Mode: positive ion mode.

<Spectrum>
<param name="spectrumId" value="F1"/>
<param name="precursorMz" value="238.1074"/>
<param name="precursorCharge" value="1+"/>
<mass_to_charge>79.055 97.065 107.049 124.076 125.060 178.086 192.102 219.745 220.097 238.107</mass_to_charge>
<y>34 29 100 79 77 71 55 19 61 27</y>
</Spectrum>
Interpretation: Ion formula C12H16NO4+; adduct and structure open. Estimated probability 0.99. tR 129 s.
Assigned peaks: 79.055 C6H7+ loss of C6H9NO4 | 97.065 C6H9O+ loss of C6H7NO3 | 107.049 C7H7O+ loss of C5H9NO3 | 124.076 C7H10NO+ loss of C5H6O3 | 125.060 C7H9O2+ loss of C5H7NO2 | 178.086 C10H12NO2+ loss of C2H4O2 | 192.102 C11H14NO2+ loss of CH2O2 | 220.097 C12H14NO3+ loss of H2O | 238.107 C12H16NO4+ (precursor)

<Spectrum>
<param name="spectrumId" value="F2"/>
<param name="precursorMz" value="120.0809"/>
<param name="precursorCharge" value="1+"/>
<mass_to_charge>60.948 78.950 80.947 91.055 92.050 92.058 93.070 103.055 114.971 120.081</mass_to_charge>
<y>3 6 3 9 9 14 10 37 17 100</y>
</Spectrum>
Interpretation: Ion formula C8H10N+; adduct and structure open. Estimated probability 1.00. tR 131 s.
Assigned peaks: 91.055 C7H7+ loss of CH3N | 92.050 C6H6N+ loss of C2H4 | 93.070 C7H9+ loss of HCN | 103.055 C8H7+ loss of NH3 | 120.081 C8H10N+ (precursor)

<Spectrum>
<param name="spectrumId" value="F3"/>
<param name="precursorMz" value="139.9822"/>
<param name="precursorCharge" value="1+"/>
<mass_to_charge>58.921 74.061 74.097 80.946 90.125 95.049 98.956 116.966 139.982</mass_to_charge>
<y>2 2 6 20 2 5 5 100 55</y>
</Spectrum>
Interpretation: Unassigned. tR 134 s.

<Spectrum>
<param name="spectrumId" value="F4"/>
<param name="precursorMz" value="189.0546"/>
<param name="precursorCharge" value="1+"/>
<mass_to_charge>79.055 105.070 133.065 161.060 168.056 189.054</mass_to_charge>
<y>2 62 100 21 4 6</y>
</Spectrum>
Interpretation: Ion formula C11H9O3+; adduct and structure open. Estimated probability 1.00. tR 135 s.
Assigned peaks: 105.070 C8H9+ loss of C3O3 | 133.065 C9H9O+ loss of C2O2 | 161.060 C10H9O2+ loss of CO | 189.054 C11H9O3+ (precursor)

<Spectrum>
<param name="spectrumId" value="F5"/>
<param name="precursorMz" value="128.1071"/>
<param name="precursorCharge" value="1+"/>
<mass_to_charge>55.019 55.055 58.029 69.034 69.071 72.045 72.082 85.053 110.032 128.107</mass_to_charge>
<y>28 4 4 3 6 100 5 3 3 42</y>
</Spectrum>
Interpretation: Ion formula C7H14NO+; adduct and structure open. Likely class: Carboxylic acids and derivatives. Estimated probability 1.00. tR 135 s.
Assigned peaks: 55.019 C3H3O+ loss of C4H11N | 58.029 C2H4NO+ loss of C5H10 | 69.071 C5H9+ loss of C2H5NO | 72.045 C3H6NO+ loss of C4H8 | 72.082 C4H10N+ loss of C3H4O | 128.107 C7H14NO+ (precursor)

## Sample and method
Listed for the study as a whole: Botrytis cinerea, Bacillus subtilis
MS platform: Q Exactive HF
Method: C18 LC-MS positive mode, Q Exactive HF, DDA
Data set: Botrytis-Bacillus - Interaction
